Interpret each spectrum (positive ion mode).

{"title": "S1", "precursor_mz": 531.4083, "charge": "1+", "energy": 35, "productMz": [71.085, 73.028, 77.006, 83.086, 85.101, 89.006, 97.101, 105.000, 111.117, 123.011, 129.037, 147.048, 255.178, 273.189, 291.199, 328.166, 345.210, 363.221, 531.408], "rel_int": [10.45, 17.21, 5.03, 2.36, 14.12, 1.73, 7.11, 100.00, 5.04, 6.18, 1.70, 3.25, 1.36, 4.30, 7.50, 1.53, 24.51, 1.68, 11.99], "assignment": ["C5H11+", "C3H5O2+", "C2H5OS+", "", "C6H13+", "", "C7H13+", "C3H5O2S+", "C8H15+", "C3H7O3S+", "", "", "", "C15H29O2S+", "C15H31O3S+", "", "C18H33O4S+", "", "C30H59O5S+ (precursor)"]}
Call: Ion formula C30H59O5S+; adduct and structure open. Elutes at 5.7 min.

{"title": "S2", "precursor_mz": 564.4301, "charge": "1+", "energy": 35, "productMz": [73.028, 74.990, 83.085, 85.101, 87.044, 89.060, 97.101, 102.985, 111.117, 120.995, 133.086, 167.180, 177.112, 193.017, 211.027, 221.139, 222.142, 289.183, 361.205, 379.216, 547.333, 547.404], "rel_int": [3.59, 1.55, 1.14, 5.03, 2.81, 13.70, 4.49, 31.15, 2.72, 100.00, 9.33, 1.81, 5.46, 17.43, 6.67, 1.91, 1.38, 8.01, 2.74, 4.58, 2.33, 1.34], "assignment": ["", "", "", "C6H13+", "", "", "C7H13+", "C3H3O2S+", "", "C3H5O3S+", "", "", "", "C6H9O5S+", "C6H11O6S+", "", "", "C15H29O3S+", "", "C18H35O6S+", "", ""]}
Call: Ion formula C30H62NO6S+; adduct and structure open. Likely class: Carboxylic acids and derivatives. Elutes at 5.7 min.

{"title": "S3", "precursor_mz": 758.5674, "charge": "1+", "energy": 35, "productMz": [86.096, 87.044, 89.060, 97.101, 110.006, 123.101, 128.028, 133.086, 162.115, 170.117, 184.073, 222.232, 227.129, 278.210, 294.903, 376.407, 403.668, 498.963, 541.673, 758.562], "rel_int": [9.84, 9.92, 29.05, 10.69, 8.01, 9.33, 10.17, 25.24, 11.19, 14.26, 100.00, 14.70, 15.14, 12.77, 14.62, 14.99, 15.42, 17.02, 13.94, 48.17], "assignment": ["C5H12N+", "C4H7O2+", "", "C7H13+", "", "", "", "", "", "C9H16NO2+", "C5H15NO4P+", "", "", "", "", "", "", "", "", "C42H81NO8P+ (precursor)"]}
Call: phosphatidylcholine; PC 34:2; C42H80NO8P; [M+H]+. Elutes at 4.1 min.

{"title": "S4", "precursor_mz": 650.5368, "charge": "1+", "energy": 35, "productMz": [79.054, 81.070, 89.060, 93.070, 95.086, 107.086, 109.101, 121.101, 133.086, 135.117, 149.132, 161.133, 179.143, 277.217, 311.259, 335.258, 337.275, 351.254, 587.468, 597.489, 615.500, 632.500], "rel_int": [7.78, 10.31, 8.88, 9.12, 10.03, 6.46, 4.26, 5.11, 4.64, 9.19, 4.18, 6.19, 26.42, 23.78, 27.08, 6.13, 11.89, 19.70, 100.00, 8.20, 8.62, 7.09], "assignment": ["C6H7+", "C6H9+", "", "C7H9+", "C7H11+", "C8H11+", "C8H13+", "", "", "", "C11H17+", "C12H17+", "C12H19O+", "C18H29O2+", "C19H35O3+", "C21H35O3+", "C21H37O3+", "C21H35O4+", "C37H63O5+", "C39H65O4+", "C39H67O5+", ""]}
Call: C39H72NO6+; most likely C39H68O6 as [M+NH4]+. No structure assigned. Likely class: Glycerolipids. Elutes at 4.6 min.

{"title": "S5", "precursor_mz": 670.5629, "charge": "1+", "energy": 35, "productMz": [81.070, 89.060, 95.086, 109.101, 121.101, 123.117, 192.207, 227.128, 313.274, 337.275, 339.290, 351.256, 353.269, 397.259, 411.350, 462.529, 516.077, 589.483, 607.493, 617.512, 635.524, 670.564], "rel_int": [43.75, 52.46, 19.69, 27.82, 13.64, 13.69, 13.40, 50.58, 50.25, 18.58, 64.71, 27.91, 16.12, 22.18, 16.67, 15.61, 14.76, 77.66, 36.32, 100.00, 13.76, 25.98], "assignment": ["C6H9+", "", "C7H11+", "C8H13+", "", "C9H15+", "", "C12H19O4+", "C19H37O3+", "C21H37O3+", "C21H39O3+", "C24H33NO+•", "C21H37O4+", "", "", "", "", "C37H65O5+", "C37H67O6+", "C39H69O5+", "C39H71O6+", "C39H76NO7+ (precursor)"]}
Call: Ion formula C39H76NO7+; adduct and structure open. Elutes at 3.9 min.

{"title": "S6", "precursor_mz": 427.3792, "charge": "1+", "energy": 35, "productMz": [69.070, 71.085, 81.070, 85.101, 89.060, 93.070, 95.085, 97.101, 101.060, 111.044, 111.117, 121.101, 129.054, 139.112, 155.857, 164.920, 185.117, 203.128, 241.298, 257.771, 324.328], "rel_int": [6.63, 14.23, 3.76, 5.20, 2.98, 4.03, 2.82, 4.43, 3.92, 3.30, 2.17, 23.08, 3.53, 35.55, 2.41, 2.92, 26.37, 100.00, 2.55, 2.33, 3.38], "assignment": ["C5H9+", "C5H11+", "", "C6H13+", "", "C7H9+", "", "C7H13+", "", "", "", "", "", "C9H15O+", "", "", "C10H17O3+", "C10H19O4+", "", "", ""]}
Call: C26H51O4+; most likely C26H50O4 as [M+H]+. No structure assigned. Likely class: Fatty Acyls. Elutes at 5.4 min.
Ranked candidates for C26H50O4 [M+H]+: bis (2ethylhexyl) sebacate, CCCCC(CC)COC(=O)CCCCCCCCC(=O)OCC(CC)CCCC (0.11); Dioctyl sebacate, CCCCCCCCOC(=O)CCCCCCCCC(=O)OCCCCCCCC (0.08); none of these (0.81)

{"title": "S7", "precursor_mz": 463.3798, "charge": "1+", "energy": 35, "productMz": [69.070, 71.085, 81.070, 83.086, 85.101, 89.060, 95.086, 97.101, 127.075, 139.075, 177.091, 179.833, 208.972, 215.234, 319.300, 347.332, 417.374, 445.369, 463.380], "rel_int": [10.97, 12.01, 17.25, 19.96, 15.94, 12.32, 9.92, 13.98, 35.60, 79.20, 14.64, 12.08, 9.58, 9.33, 19.20, 31.67, 27.64, 100.00, 89.75], "assignment": ["C5H9+", "C5H11+", "C6H9+", "C6H11+", "C6H13+", "", "C7H11+", "C7H13+", "C7H11O2+", "C8H11O2+", "C11H13O2+", "", "", "", "C22H39O+", "C24H43O+", "C28H49O2+", "C29H49O3+", "C29H51O4+ (precursor)"]}
Call: Tentative composition C29H51O4+. Elutes at 3.9 min.
Ranked candidates for C29H50O4 [M+H]+: Alpha-Tocospiro A, CC(=O)C1(O)C(C)=C(C)C(=O)C12CCC(C)(CCCC(C)CCCC(C)CCCC(C)C)O2 (0.24); CC(=O)C12OC(C)(CCCC(C)CCCC(C)CCCC(C)C)CCC1(O)C(=O)C(C)=C2C (0.07); CC1=C(C)C(=O)C2(C)OC(C)(CCCC(C)CCCC(C)CCCC(C)C)CCC2(O)C1=O (0.05); CC1=C(C)C(=O)C2(CCC(C)(O)CCCC(C)CCCC(C)CCCC(C)C)OC2(C)C1=O (0.05); CC1=C(C)C(=O)C2(CCC(C)(CCCC(C)CCCC(C)CCCC(C)C)O2)C(C)(O)C1=O (0.05); none of these (0.54)

{"title": "S8", "precursor_mz": 553.3903, "charge": "1+", "energy": 35, "productMz": [87.044, 89.060, 133.086, 136.938, 149.088, 177.112, 263.198, 264.136, 313.181, 456.800, 469.815, 553.390], "rel_int": [1.14, 3.44, 3.07, 0.88, 0.92, 1.05, 1.82, 0.94, 73.88, 0.97, 1.06, 100.00], "assignment": ["", "", "", "", "", "", "", "", "C15H30NaO3S+", "", "", "C30H58NaO5S+ (precursor)"]}
Call: C30H58NaO5S+; most likely C30H58O5S as [M+Na]+. No structure assigned. Likely class: Carboxylic acids and derivatives. Another ion of the same compound would help confirm this. Elutes at 5.7 min.

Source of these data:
Organism or sample type: Homo sapiens
Mass spectrometer: Obitrap ID-X Tribrid
Material: tibial bone
Time: 2-10 days (fresh, pre-placement)
Decomposition stage: Fresh
Clinical group: deceased body donor
Method: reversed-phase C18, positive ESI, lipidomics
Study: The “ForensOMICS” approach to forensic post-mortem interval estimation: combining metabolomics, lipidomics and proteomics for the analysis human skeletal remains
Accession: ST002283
